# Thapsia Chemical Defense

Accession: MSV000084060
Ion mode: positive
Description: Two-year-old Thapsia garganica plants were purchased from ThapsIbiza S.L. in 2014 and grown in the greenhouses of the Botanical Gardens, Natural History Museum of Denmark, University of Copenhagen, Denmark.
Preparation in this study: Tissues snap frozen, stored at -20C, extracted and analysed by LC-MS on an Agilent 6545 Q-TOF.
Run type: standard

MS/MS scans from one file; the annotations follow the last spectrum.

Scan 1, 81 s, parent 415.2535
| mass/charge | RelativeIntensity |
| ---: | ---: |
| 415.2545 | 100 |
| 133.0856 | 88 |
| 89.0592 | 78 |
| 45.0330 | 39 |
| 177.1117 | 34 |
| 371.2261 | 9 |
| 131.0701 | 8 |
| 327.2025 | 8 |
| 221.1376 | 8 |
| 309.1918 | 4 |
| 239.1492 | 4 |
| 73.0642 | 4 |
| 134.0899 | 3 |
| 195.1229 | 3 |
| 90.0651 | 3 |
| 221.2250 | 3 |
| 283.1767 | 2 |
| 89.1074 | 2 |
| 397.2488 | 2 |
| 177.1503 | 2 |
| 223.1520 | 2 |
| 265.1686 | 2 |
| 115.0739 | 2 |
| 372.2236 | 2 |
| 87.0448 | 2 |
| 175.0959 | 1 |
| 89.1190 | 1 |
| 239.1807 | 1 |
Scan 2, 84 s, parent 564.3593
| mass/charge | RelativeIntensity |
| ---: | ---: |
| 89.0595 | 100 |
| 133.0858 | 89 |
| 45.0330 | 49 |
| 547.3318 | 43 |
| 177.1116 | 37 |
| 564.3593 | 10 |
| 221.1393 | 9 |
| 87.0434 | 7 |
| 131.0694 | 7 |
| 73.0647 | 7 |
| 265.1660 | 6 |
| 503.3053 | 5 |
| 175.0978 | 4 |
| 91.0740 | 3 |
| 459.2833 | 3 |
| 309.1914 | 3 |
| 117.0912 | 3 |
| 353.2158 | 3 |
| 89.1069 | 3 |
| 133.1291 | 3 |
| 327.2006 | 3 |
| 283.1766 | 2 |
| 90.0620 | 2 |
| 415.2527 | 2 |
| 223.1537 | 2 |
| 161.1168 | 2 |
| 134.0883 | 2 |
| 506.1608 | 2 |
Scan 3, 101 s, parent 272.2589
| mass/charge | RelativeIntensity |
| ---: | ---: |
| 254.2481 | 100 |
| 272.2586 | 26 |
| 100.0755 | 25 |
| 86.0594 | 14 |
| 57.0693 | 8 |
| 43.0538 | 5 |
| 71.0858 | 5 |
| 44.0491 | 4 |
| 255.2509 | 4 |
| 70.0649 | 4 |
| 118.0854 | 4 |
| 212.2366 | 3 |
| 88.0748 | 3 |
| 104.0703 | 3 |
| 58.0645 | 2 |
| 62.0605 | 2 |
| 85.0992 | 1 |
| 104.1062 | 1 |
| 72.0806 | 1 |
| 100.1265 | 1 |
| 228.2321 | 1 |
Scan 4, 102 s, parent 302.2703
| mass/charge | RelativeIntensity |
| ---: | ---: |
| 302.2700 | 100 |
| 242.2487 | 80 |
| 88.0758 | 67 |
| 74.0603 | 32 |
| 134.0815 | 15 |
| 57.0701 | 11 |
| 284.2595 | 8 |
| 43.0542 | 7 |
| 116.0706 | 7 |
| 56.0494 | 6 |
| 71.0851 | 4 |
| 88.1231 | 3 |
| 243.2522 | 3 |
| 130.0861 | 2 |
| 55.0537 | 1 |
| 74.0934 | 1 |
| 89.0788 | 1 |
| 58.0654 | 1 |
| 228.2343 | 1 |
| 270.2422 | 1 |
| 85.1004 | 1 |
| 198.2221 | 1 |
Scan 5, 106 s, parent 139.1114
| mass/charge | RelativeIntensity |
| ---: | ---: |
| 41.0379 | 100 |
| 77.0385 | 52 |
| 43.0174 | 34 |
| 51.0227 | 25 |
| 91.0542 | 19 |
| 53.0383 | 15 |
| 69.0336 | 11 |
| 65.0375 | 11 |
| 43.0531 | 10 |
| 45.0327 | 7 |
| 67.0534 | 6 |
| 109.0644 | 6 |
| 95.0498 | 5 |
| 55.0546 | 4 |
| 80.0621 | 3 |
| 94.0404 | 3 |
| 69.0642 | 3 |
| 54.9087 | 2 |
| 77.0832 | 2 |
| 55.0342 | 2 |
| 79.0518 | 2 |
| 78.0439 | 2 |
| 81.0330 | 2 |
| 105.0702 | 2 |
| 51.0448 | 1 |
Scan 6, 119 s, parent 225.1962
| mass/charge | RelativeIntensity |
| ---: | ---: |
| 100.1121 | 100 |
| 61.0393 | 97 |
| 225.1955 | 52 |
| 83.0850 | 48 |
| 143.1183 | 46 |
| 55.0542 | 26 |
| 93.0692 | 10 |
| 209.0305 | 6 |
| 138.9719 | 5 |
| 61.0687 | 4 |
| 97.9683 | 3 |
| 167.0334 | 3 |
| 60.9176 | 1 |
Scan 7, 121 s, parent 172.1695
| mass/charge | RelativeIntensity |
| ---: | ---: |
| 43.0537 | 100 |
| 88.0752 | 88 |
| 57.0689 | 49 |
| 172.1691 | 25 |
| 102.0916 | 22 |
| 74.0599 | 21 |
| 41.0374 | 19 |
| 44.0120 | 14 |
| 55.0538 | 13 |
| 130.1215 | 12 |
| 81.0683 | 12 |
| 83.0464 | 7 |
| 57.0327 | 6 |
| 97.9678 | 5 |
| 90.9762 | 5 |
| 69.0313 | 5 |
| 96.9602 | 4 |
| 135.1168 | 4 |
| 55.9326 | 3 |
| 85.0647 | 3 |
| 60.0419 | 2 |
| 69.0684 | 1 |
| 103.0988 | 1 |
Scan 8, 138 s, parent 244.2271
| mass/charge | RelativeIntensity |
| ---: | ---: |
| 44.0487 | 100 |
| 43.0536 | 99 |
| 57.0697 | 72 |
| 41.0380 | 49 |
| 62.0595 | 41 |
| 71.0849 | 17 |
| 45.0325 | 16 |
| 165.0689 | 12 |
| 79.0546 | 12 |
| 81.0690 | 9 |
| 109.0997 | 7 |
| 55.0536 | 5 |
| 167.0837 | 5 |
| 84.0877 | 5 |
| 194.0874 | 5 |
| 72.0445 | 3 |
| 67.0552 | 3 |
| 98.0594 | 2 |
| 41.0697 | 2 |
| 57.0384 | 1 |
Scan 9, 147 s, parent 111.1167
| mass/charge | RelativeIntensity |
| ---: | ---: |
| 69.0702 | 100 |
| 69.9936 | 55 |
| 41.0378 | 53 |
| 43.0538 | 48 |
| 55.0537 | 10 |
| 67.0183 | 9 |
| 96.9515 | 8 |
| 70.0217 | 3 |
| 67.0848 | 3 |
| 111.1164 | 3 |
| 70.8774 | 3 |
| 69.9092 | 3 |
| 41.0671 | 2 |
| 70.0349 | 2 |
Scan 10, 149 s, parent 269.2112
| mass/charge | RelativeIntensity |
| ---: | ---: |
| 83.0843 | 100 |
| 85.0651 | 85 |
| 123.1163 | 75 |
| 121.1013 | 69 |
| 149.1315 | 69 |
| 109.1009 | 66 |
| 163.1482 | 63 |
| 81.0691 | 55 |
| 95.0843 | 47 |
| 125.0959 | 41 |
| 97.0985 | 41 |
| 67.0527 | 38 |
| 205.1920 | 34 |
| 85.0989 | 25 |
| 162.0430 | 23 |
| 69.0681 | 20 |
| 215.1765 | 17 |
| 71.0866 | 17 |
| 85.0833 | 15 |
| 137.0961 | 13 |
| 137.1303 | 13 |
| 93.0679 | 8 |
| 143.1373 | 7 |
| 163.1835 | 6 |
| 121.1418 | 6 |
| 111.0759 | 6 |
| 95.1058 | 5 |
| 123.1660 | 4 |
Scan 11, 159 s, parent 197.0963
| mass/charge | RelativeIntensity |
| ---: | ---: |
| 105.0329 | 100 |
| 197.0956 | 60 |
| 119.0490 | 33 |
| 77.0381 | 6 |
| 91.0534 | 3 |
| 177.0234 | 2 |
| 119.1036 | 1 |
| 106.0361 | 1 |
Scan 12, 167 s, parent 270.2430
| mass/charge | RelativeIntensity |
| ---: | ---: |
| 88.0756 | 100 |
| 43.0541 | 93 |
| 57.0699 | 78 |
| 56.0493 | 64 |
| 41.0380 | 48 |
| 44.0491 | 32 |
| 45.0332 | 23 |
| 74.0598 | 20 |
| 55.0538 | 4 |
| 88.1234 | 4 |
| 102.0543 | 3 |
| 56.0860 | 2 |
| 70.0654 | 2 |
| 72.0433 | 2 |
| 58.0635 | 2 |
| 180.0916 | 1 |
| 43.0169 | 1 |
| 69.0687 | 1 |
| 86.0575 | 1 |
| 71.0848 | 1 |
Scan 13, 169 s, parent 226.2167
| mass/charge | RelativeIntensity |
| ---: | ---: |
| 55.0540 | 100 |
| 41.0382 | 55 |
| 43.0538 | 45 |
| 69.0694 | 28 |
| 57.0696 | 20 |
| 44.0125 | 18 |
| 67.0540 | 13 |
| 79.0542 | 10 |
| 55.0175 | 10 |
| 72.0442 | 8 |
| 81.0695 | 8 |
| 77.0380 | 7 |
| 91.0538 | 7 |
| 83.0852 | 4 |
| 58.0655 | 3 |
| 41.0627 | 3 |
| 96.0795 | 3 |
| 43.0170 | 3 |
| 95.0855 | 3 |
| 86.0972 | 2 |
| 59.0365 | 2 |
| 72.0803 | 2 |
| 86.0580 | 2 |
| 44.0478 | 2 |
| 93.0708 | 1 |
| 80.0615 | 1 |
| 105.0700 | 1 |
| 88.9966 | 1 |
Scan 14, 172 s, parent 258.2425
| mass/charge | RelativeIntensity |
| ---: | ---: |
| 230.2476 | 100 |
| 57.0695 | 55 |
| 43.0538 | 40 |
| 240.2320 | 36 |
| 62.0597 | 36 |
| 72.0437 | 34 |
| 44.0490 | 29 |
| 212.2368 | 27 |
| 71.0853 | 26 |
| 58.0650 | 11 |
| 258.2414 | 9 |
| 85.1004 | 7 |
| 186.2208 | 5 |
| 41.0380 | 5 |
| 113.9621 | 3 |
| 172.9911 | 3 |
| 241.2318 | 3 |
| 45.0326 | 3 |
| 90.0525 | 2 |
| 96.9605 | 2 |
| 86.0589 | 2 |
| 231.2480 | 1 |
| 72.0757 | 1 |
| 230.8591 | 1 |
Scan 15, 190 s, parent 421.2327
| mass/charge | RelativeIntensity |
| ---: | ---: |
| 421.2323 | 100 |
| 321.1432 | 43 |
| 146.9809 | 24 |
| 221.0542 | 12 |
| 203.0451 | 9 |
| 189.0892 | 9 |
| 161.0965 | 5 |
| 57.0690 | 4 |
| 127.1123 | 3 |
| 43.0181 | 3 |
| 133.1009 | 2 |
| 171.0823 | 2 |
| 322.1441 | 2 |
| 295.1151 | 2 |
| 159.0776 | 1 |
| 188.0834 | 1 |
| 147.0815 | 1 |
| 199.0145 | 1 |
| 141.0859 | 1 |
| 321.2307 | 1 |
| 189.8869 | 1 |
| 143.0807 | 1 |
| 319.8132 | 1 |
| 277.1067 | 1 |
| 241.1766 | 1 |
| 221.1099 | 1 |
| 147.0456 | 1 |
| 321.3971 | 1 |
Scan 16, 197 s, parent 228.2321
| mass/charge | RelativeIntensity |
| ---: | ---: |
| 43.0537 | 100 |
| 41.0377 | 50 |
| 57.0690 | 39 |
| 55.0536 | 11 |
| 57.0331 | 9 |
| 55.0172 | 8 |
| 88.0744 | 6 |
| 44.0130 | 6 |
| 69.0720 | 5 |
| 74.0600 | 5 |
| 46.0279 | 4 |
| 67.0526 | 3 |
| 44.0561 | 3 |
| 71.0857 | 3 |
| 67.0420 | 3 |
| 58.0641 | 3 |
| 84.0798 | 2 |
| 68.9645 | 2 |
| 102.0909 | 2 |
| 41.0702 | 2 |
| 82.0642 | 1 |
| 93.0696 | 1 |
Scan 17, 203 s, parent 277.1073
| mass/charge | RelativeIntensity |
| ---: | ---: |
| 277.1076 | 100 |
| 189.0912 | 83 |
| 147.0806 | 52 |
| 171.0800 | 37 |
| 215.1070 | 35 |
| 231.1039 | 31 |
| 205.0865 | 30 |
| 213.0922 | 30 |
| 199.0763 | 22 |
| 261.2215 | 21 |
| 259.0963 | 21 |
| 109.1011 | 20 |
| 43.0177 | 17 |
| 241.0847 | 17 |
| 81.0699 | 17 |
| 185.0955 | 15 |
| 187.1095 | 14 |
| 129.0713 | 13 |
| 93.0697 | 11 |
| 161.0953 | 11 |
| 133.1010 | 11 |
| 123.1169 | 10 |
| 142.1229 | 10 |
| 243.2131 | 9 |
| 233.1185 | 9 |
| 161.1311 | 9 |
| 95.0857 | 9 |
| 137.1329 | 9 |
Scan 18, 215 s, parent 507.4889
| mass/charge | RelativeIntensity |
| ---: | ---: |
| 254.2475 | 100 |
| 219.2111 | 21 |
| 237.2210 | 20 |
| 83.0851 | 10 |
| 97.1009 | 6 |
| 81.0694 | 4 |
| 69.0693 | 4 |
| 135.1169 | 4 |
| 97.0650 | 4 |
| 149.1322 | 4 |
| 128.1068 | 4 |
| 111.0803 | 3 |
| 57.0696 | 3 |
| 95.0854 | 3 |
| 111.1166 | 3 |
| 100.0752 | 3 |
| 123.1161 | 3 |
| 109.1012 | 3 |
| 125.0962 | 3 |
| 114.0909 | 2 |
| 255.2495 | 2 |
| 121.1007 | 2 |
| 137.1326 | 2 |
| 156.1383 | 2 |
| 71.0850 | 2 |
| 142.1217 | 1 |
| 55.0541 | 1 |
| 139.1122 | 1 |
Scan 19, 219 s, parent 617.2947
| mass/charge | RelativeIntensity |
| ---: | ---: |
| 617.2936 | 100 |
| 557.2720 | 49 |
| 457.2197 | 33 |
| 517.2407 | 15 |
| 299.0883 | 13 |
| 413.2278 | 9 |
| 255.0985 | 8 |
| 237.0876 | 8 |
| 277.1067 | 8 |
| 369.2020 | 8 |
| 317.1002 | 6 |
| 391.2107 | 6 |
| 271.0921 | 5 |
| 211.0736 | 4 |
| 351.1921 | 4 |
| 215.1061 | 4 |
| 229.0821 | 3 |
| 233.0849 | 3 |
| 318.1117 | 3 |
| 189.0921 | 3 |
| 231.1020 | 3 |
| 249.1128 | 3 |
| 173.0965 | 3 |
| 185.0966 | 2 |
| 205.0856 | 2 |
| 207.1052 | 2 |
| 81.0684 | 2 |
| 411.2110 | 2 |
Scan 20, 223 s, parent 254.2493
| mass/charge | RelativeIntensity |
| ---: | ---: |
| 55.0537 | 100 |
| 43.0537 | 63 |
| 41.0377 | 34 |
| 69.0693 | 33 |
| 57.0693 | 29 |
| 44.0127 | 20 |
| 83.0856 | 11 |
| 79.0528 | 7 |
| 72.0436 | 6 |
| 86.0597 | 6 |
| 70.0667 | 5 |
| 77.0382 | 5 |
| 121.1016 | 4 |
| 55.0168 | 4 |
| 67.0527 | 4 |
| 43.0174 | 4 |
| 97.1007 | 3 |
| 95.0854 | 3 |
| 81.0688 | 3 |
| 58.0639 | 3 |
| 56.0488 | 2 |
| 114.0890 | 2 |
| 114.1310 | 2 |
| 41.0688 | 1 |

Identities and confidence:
1 (415.2535): Putatively Nonaethylene glycol (C18H38O10, [M+H]+): OCCOCCOCCOCCOCCOCCOCCOCCOCCO. (Organooxygen compounds).
Annotated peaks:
  m/z 87.0448 C4H7O2+
  m/z 89.0592 C4H9O2+
  m/z 131.0701 C6H11O3+
  m/z 133.0856 C6H13O3+
  m/z 175.0959 C8H15O4+
  m/z 177.1117 C8H17O4+
  m/z 195.1229 C8H19O5+
  m/z 221.1376 C10H21O5+
  m/z 223.1520 C10H23O5+
  m/z 239.1492 C10H23O6+
  m/z 309.1918 C14H29O7+
  m/z 327.2025 C14H31O8+ (C4H8O2 lost)
  m/z 371.2261 C16H35O9+ (C2H4O lost)
  m/z 415.2545 precursor
2 (564.3593): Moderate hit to dodecaethylene glycol, OCCOCCOCCOCCOCCOCCOCCOCCOCCOCCOCCOCCO; C24H50O13 as [M+NH4]+. The formula is firmer than the structure. Class: Organooxygen compounds.
Annotated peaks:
  m/z 73.0647 C4H9O+
  m/z 87.0434 C4H7O2+
  m/z 89.0595 C4H9O2+
  m/z 117.0912 C6H13O2+
  m/z 131.0694 C6H11O3+
  m/z 133.0858 C6H13O3+
  m/z 177.1116 C8H17O4+
  m/z 221.1393 C10H21O5+
  m/z 309.1914 C14H29O7+
  m/z 503.3053 C22H47O12+ (C2H7NO lost)
  m/z 547.3318 C24H51O13+ (NH3 lost)
  m/z 564.3593 precursor
3 (272.2589): Ion C16H34NO2+, likely [M+H]+ of C16H33NO2; structure open.
Possible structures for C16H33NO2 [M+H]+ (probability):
  CCCCCCCCCCCCN1CCOC(O)C1 (in silico), p=0.11
  not listed, p=0.89
Annotated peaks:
  m/z 43.0538 C3H7+
  m/z 44.0491 C2H6N+
  m/z 57.0693 C4H9+
  m/z 71.0858 C5H11+
  m/z 86.0594 C4H8NO+
  m/z 100.0755 C5H10NO+
  m/z 254.2481 C16H32NO+ (H2O lost)
  m/z 272.2586 precursor
4 (302.2703): Composition C17H36NO3+; not identified further. Likely class: Carboxylic acids and derivatives. Estimated probability 1.00.
Annotated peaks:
  m/z 43.0542 C3H7+
  m/z 56.0494 C3H6N+
  m/z 57.0701 C4H9+
  m/z 71.0851 C5H11+
  m/z 74.0603 C3H8NO+
  m/z 88.0758 C4H10NO+
  m/z 116.0706 C5H10NO2+
  m/z 134.0815 C5H12NO3+
  m/z 242.2487 C15H32NO+ (C2H4O2 lost)
  m/z 284.2595 C17H34NO2+ (H2O lost)
  m/z 302.2700 precursor
5 (139.1114): Ion C9H15O+, likely [M+H]+ of C9H14O; structure open.
Annotated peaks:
  m/z 41.0379 C3H5+ (C6H10O lost)
  m/z 43.0174 C2H3O+ (C7H12 lost)
  m/z 43.0531 C3H7+ (C6H8O lost)
  m/z 45.0327 C2H5O+ (C7H10 lost)
  m/z 51.0227 C4H3+ (C5H12O lost)
  m/z 53.0383 C4H5+ (C5H10O lost)
  m/z 65.0375 C5H5+ (C4H10O lost)
  m/z 67.0534 C5H7+ (C4H8O lost)
  m/z 69.0336 C4H5O+ (C5H10 lost)
  m/z 77.0385 C6H5+ (C3H10O lost)
  m/z 91.0542 C7H7+ (C2H8O lost)
  m/z 95.0498 C6H7O+ (C3H8 lost)
  m/z 109.0644 C7H9O+ (C2H6 lost)
6 (225.1962): Dicyclohexylurea, C13H24N2O, [M+H]+, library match (level 2). SMILES N(C(=O)NC1CCCCC1)C1CCCCC1. Belongs to Organic carbonic acids and derivatives.
Annotated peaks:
  m/z 55.0542 C4H7+
  m/z 83.0850 C6H11+
  m/z 100.1121 C6H14N+
  m/z 143.1183 C7H15N2O+ (C6H10 lost)
  m/z 225.1955 precursor
7 (172.1695): Ion C10H22NO+, likely [M+H]+ of C10H21NO; structure open.
Possible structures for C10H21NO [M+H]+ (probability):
  Decanamide, CCCCCCCCCC(N)=O, p=0.49
  not listed, p=0.51
Annotated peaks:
  m/z 41.0374 C3H5+
  m/z 43.0537 C3H7+
  m/z 44.0120 CH2NO+
  m/z 55.0538 C4H7+
  m/z 57.0327 C3H5O+
  m/z 57.0689 C4H9+
  m/z 74.0599 C3H8NO+ (C7H14 lost)
  m/z 88.0752 C4H10NO+ (C6H12 lost)
  m/z 102.0916 C5H12NO+ (C5H10 lost)
  m/z 130.1215 C7H16NO+ (C3H6 lost)
  m/z 172.1691 precursor
8 (244.2271): NAE 12:0, C14H29NO2, [M+H]+; N-acylethanolamine by its class-specific fragments.
Annotated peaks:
  m/z 41.0380 C3H5+
  m/z 43.0536 C3H7+
  m/z 44.0487 C2H6N+
  m/z 45.0325 C2H5O+
  m/z 55.0536 C4H7+
  m/z 57.0697 C4H9+
  m/z 62.0595 C2H8NO+
  m/z 71.0849 C5H11+
  m/z 79.0546 C6H7+
  m/z 81.0690 C6H9+
9 (111.1167): Composition C8H15+; not identified further.
Annotated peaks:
  m/z 41.0378 C3H5+ (C5H10 lost)
  m/z 43.0538 C3H7+ (C5H8 lost)
  m/z 55.0537 C4H7+ (C4H8 lost)
  m/z 69.0702 C5H9+ (C3H6 lost)
  m/z 111.1164 precursor
10 (269.2112): Composition C16H29O3+; not identified further.
Possible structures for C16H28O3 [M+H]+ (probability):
  oxacycloheptadecane-2,14-dione, O=C1CCCCCCCCCCCC(=O)OCCC1, p=0.32
  oxacycloheptadecane-2,13-dione, O=C1CCCCCCCCCCC(=O)OCCCC1, p=0.16
  not listed, p=0.52
Annotated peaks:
  m/z 81.0691 C6H9+
  m/z 83.0843 C6H11+
  m/z 85.0651 C5H9O+
  m/z 95.0843 C7H11+
  m/z 109.1009 C8H13+
  m/z 121.1013 C9H13+
  m/z 123.1163 C9H15+
  m/z 125.0959 C8H13O+
  m/z 137.0961 C9H13O+
  m/z 149.1315 C11H17+
  m/z 163.1482 C12H19+
11 (197.0963): Ion C14H13O+, likely [M+H]+ of C14H12O; structure open. Likely class: Benzene and substituted derivatives. Estimated probability 0.99.
Annotated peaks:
  m/z 77.0381 C6H5+
  m/z 105.0329 C7H5O+ (C7H8 lost)
  m/z 119.0490 C8H7O+ (C6H6 lost)
  m/z 197.0956 precursor
12 (270.2430): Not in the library, but it fragments like N,N-Diethyldodecanamide (CCCCCCCCCCCC(=O)N(CC)CC) offset by +13.9793 = +O -H2. 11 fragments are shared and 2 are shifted. Ion C16H32NO2+, neutral C16H31NO2. Most simply CH2 oxidized to a carbonyl, position undetermined. The formula is firmer than the structure.
Annotated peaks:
  m/z 41.0380 C3H5+
  m/z 43.0541 C3H7+
  m/z 44.0491 C2H6N+
  m/z 45.0332 C2H5O+
  m/z 55.0538 C4H7+
  m/z 56.0493 C3H6N+
  m/z 57.0699 C4H9+
  m/z 69.0687 C5H9+
  m/z 71.0848 C5H11+
  m/z 72.0433 C3H6NO+
  m/z 88.0756 C4H10NO+
13 (226.2167): Composition C14H28NO+; not identified further.
Annotated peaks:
  m/z 41.0382 C3H5+
  m/z 43.0538 C3H7+
  m/z 44.0125 CH2NO+
  m/z 55.0175 C3H3O+
  m/z 55.0540 C4H7+
  m/z 57.0696 C4H9+
  m/z 67.0540 C5H7+
  m/z 69.0694 C5H9+
  m/z 72.0442 C3H6NO+
  m/z 77.0380 C6H5+
  m/z 79.0542 C6H7+
  m/z 81.0695 C6H9+
  m/z 91.0538 C7H7+
14 (258.2425): Ion C15H32NO2+, likely [M+H]+ of C15H31NO2; structure open.
Possible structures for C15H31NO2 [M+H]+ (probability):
  CCCCCCCCCCCCN(C=O)CCO (in silico), p=0.12
  not listed, p=0.88
Annotated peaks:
  m/z 41.0380 C3H5+
  m/z 43.0538 C3H7+
  m/z 44.0490 C2H6N+
  m/z 57.0695 C4H9+
  m/z 58.0650 C3H8N+
  m/z 62.0597 C2H8NO+
  m/z 71.0853 C5H11+
  m/z 72.0437 C3H6NO+
  m/z 85.1004 C6H13+
  m/z 186.2208 C12H28N+ (C3H4O2 lost)
  m/z 212.2368 C14H30N+ (CH2O2 lost)
  m/z 230.2476 C14H32NO+ (CO lost)
  m/z 240.2320 C15H30NO+ (H2O lost)
  m/z 258.2414 precursor
15 (421.2327): Ion C18H39NaO7P+, likely [M+Na]+ of C18H39O7P; structure open. Likely class: Organic phosphoric acids and derivatives.
Possible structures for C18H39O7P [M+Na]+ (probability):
  Tri(butoxyethyl)phosphate, CCCCOCCOP(=O)(OCCOCCCC)OCCOCCCC, p=0.17
  not listed, p=0.83
Annotated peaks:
  m/z 43.0181 C2H3O+
  m/z 57.0690 C4H9+
  m/z 127.1123 C8H15O+
  m/z 133.1009 C10H13+
  m/z 146.9809 C2H5NaO4P+
  m/z 161.0965 C11H13O+
  m/z 221.0542 C6H15NaO5P+
  m/z 321.1432 C12H27NaO6P+
  m/z 421.2323 precursor
16 (228.2321): Composition C14H30NO+; not identified further.
Annotated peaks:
  m/z 41.0377 C3H5+
  m/z 43.0537 C3H7+
  m/z 44.0130 CH2NO+
  m/z 55.0172 C3H3O+
  m/z 55.0536 C4H7+
  m/z 57.0331 C3H5O+
  m/z 57.0690 C4H9+
  m/z 74.0600 C3H8NO+
  m/z 88.0744 C4H10NO+
17 (277.1073): Composition C15H17O5+; not identified further. Estimated probability 0.99.
Annotated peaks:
  m/z 43.0177 C2H3O+
  m/z 81.0699 C6H9+
  m/z 93.0697 C7H9+
  m/z 95.0857 C7H11+
  m/z 109.1011 C8H13+
  m/z 133.1010 C10H13+
  m/z 147.0806 C10H11O+
  m/z 161.0953 C11H13O+
  m/z 161.1311 C12H17+
  m/z 171.0800 C12H11O+
  m/z 185.0955 C13H13O+ (C2H4O4 lost)
  m/z 189.0912 C12H13O2+ (C3H4O3 lost)
  m/z 199.0763 C13H11O2+ (C2H6O3 lost)
  m/z 205.0865 C12H13O3+ (C3H4O2 lost)
  m/z 215.1070 C14H15O2+ (CH2O3 lost)
  m/z 241.0847 C15H13O3+ (2 H2O lost)
  m/z 259.0963 C15H15O4+ (H2O lost)
  m/z 277.1076 precursor
18 (507.4889): Composition C32H63N2O2+; not identified further. Estimated probability 0.91.
Annotated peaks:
  m/z 69.0693 C5H9+
  m/z 81.0694 C6H9+
  m/z 83.0851 C6H11+
  m/z 97.1009 C7H13+
  m/z 219.2111 C16H27+
  m/z 237.2210 C16H29O+
  m/z 254.2475 C16H32NO+
19 (617.2947): Ion C31H46NaO11+, likely [M+Na]+ of C31H46O11; structure open. Likely class: Carboxylic acids and derivatives.
Possible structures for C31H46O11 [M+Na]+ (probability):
  CC=C(C)C(=O)OC1C(C)=C2C(C1OC(=O)CCCCC(C)CC)C(C)(OC(C)=O)CC(O)C1(O)C2OC(=O)C1(C)O (in silico), p=0.06
  CCC(C)CCCCC(=O)OC1C(O)C(C)=C2C1C(C)(OC(C)=O)CC(OC(=O)C=C(C)C)C1(O)C2OC(=O)C1(C)O (in silico), p=0.05
  not listed, p=0.89
Annotated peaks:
  m/z 173.0965 C12H13O+
  m/z 185.0966 C13H13O+
  m/z 205.0856 C12H13O3+
  m/z 215.1061 C14H15O2+
  m/z 229.0821 C12H14NaO3+
  m/z 231.1020 C14H15O3+
  m/z 237.0876 C14H14NaO2+
  m/z 249.1128 C14H17O4+
  m/z 255.0985 C14H16NaO3+
  m/z 271.0921 C14H16NaO4+
  m/z 277.1067 C15H17O5+
  m/z 369.2020 C21H30NaO4+
  m/z 411.2110 C23H32NaO5+
  m/z 413.2278 C23H34NaO5+
  m/z 617.2936 precursor
20 (254.2493): Composition C16H32NO+; not identified further.
Annotated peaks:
  m/z 41.0377 C3H5+
  m/z 43.0537 C3H7+
  m/z 44.0127 CH2NO+
  m/z 55.0168 C3H3O+
  m/z 55.0537 C4H7+
  m/z 57.0693 C4H9+
  m/z 69.0693 C5H9+
  m/z 72.0436 C3H6NO+
  m/z 77.0382 C6H5+
  m/z 83.0856 C6H11+
  m/z 86.0597 C4H8NO+
  m/z 121.1016 C9H13+
